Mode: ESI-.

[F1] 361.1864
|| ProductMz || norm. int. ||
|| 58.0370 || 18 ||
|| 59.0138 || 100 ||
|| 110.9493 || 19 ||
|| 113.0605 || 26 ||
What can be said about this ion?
Composition C17H29O8-; not identified further. Confidence 0.98. Retention 3.8 min. Collision energy 30.
Assigned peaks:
113.0605 C6H9O2-
59.0138 C2H3O2-

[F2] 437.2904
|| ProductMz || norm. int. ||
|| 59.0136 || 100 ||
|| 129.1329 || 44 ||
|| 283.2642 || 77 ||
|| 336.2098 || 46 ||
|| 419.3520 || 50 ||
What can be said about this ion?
Composition C25H41O6-; not identified further. Confidence 0.91. Retention 3.8 min. Collision energy 30.
Assigned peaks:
336.2098 C23H28O2-•
283.2642 C18H35O2-
59.0136 C2H3O2-

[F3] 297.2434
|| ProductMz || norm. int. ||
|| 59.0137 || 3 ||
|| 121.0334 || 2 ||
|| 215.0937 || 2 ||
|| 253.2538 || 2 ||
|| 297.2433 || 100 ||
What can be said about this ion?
Composition C18H33O3-; not identified further. Confidence 0.98. Retention 3.8 min. Collision energy 30.
Assigned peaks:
297.2433 C18H33O3- precursor
253.2538 C17H33O-
59.0137 C2H3O2-
Chance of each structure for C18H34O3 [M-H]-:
3-pentadecyloxirane-2-carboxylic acid, CCCCCCCCCCCCCCCC1OC1C(=O)O (22%)
not listed (78%)

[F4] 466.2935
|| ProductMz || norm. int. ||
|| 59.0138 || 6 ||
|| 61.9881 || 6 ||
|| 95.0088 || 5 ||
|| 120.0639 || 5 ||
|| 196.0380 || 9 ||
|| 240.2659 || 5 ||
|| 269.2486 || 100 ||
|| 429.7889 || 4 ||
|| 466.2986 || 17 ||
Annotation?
lysophosphatidylethanolamine; LPE 17:0; C22H46NO7P; [M-H]-. Branching and the place of the chain on the backbone are not determined. Retention 3.8 min. Collision energy 30.
Assigned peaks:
466.2986 C22H45NO7P- precursor
269.2486 C17H33O2-
196.0380 C5H11NO5P-
59.0138 C2H3O2-

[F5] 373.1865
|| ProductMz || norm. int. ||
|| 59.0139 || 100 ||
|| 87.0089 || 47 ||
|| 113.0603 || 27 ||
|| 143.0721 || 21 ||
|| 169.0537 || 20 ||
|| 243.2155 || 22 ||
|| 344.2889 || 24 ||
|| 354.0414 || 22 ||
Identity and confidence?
Composition C18H29O8-; not identified further. Confidence 0.98. Retention 3.8 min. Collision energy 30.
Assigned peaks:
143.0721 C7H11O3-
113.0603 C6H9O2-
87.0089 C3H3O3-
59.0139 C2H3O2-

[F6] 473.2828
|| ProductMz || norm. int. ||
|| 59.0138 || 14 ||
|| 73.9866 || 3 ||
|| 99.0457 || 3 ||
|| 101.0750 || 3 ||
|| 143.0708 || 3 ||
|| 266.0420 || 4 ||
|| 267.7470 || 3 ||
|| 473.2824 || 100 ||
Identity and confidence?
No annotation. Retention 3.8 min. Collision energy 30.

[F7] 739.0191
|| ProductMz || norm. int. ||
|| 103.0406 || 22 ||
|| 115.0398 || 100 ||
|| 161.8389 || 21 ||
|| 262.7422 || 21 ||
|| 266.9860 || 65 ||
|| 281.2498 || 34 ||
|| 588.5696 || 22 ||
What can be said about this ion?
No annotation. Retention 3.8 min. Collision energy 30.

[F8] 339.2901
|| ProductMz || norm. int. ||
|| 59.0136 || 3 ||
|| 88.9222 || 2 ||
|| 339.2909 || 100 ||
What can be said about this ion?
Composition C21H39O3-; not identified further. May be an in-source fragment. Confidence 0.96. Retention 3.8 min. Collision energy 30.
Assigned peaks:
339.2909 C21H39O3- precursor
59.0136 C2H3O2-

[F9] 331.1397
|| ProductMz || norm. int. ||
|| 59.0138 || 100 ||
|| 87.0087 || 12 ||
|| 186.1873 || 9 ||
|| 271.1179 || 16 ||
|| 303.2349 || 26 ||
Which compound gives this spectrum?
Composition C15H23O8-; not identified further. Confidence 0.99. Retention 3.8 min. Collision energy 30.
Assigned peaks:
271.1179 C13H19O6-
87.0087 C3H3O3-
59.0138 C2H3O2-

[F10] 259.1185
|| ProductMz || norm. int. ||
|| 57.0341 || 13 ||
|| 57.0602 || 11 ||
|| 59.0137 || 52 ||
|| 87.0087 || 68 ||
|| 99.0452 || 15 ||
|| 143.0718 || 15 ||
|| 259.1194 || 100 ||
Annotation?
Composition C12H19O6-; not identified further. Confidence 1.00. Retention 3.8 min. Collision energy 30.
Assigned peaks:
259.1194 C12H19O6- precursor
143.0718 C7H11O3-
99.0452 C5H7O2-
87.0087 C3H3O3-
59.0137 C2H3O2-
57.0341 C3H5O-

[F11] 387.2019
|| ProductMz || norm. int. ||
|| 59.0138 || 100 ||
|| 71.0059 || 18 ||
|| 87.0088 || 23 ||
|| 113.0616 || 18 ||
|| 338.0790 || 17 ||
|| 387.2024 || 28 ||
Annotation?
Composition C19H31O8-; not identified further. Confidence 0.91. Retention 3.7 min. Collision energy 30.
Assigned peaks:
387.2024 C19H31O8- precursor
113.0616 C6H9O2-
87.0088 C3H3O3-
59.0138 C2H3O2-

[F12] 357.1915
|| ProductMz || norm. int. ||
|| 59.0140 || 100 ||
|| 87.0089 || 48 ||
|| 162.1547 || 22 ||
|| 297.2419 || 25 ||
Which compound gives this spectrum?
Composition C18H29O7-; not identified further. Confidence 0.95. Retention 3.8 min. Collision energy 30.
Assigned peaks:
87.0089 C3H3O3-
59.0140 C2H3O2-

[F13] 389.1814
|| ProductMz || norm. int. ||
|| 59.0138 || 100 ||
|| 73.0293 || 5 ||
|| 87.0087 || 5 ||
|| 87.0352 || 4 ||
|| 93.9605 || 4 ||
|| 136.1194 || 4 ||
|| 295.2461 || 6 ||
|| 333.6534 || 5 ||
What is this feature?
Composition C18H29O9-; not identified further. Confidence 0.97. Retention 3.7 min. Collision energy 30.
Assigned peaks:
87.0087 C3H3O3-
73.0293 C3H5O2-
59.0138 C2H3O2-

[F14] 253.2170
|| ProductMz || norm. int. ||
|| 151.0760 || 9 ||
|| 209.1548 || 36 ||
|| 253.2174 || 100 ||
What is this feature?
C16H29O2-; most likely C16H30O2 as [M-H]-. No structure assigned. Confidence 0.97. Retention 3.7 min. Collision energy 30.
Assigned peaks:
253.2174 C16H29O2- precursor
209.1548 C13H21O2-

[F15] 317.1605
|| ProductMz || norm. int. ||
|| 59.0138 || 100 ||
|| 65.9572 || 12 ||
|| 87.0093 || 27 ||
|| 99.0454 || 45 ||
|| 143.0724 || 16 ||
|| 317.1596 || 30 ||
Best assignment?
Composition C15H25O7-; not identified further. Confidence 0.98. Retention 3.8 min. Collision energy 30.
Assigned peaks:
317.1596 C15H25O7- precursor
143.0724 C7H11O3-
99.0454 C5H7O2-
87.0093 C3H3O3-
59.0138 C2H3O2-

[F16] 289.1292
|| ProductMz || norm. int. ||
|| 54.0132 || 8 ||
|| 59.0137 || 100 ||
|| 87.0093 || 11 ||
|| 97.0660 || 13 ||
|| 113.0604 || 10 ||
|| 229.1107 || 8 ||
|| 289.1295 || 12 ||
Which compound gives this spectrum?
Tentative composition C13H21O7-. Confidence 0.80. Retention 3.8 min. Collision energy 30.
Assigned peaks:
289.1295 C13H21O7- precursor
113.0604 C6H9O2-
97.0660 C6H9O-
87.0093 C3H3O3-
59.0137 C2H3O2-

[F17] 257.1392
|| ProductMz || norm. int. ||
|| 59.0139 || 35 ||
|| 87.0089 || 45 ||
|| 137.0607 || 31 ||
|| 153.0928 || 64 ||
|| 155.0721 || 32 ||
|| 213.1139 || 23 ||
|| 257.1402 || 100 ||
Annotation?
Composition C13H21O5-; not identified further. Confidence 0.98. Retention 3.8 min. Collision energy 30.
Assigned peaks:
257.1402 C13H21O5- precursor
213.1139 C11H17O4-
155.0721 C8H11O3-
153.0928 C9H13O2-
137.0607 C8H9O2-
87.0089 C3H3O3-
59.0139 C2H3O2-

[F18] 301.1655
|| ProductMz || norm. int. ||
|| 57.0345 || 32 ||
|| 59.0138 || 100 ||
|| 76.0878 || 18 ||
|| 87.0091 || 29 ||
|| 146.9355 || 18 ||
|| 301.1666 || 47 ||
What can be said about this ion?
Composition C15H25O6-; not identified further. Confidence 0.98. Retention 3.8 min. Collision energy 30.
Assigned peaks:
301.1666 C15H25O6- precursor
87.0091 C3H3O3-
59.0138 C2H3O2-
57.0345 C3H5O-

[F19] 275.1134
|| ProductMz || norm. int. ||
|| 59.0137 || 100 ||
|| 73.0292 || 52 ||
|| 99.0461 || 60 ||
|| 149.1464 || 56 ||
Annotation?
Composition C12H19O7-; not identified further. Confidence 0.96. Retention 3.8 min. Collision energy 30.
Assigned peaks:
99.0461 C5H7O2-
73.0292 C3H5O2-
59.0137 C2H3O2-

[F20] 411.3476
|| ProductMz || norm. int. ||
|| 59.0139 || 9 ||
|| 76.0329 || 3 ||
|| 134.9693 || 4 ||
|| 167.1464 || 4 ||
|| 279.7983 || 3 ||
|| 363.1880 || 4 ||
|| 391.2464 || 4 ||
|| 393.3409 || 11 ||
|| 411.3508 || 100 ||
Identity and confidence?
No confident match or formula. Retention 3.7 min. Collision energy 30.

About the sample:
Sample origin: Caenorhabditis elegans
Instrument: Thermo Orbitrap ID-X Tribrid
Preparation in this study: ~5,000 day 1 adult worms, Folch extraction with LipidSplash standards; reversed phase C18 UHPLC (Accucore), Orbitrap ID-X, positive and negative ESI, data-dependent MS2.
Time: day 1 adult
Medium: NGM plates with OP50, 51 mM NaCl
Material: whole worms (day 1 adults)
Method: negative mode lipidomics, C18
Genotype: osm-8(dr170) mutant
Title: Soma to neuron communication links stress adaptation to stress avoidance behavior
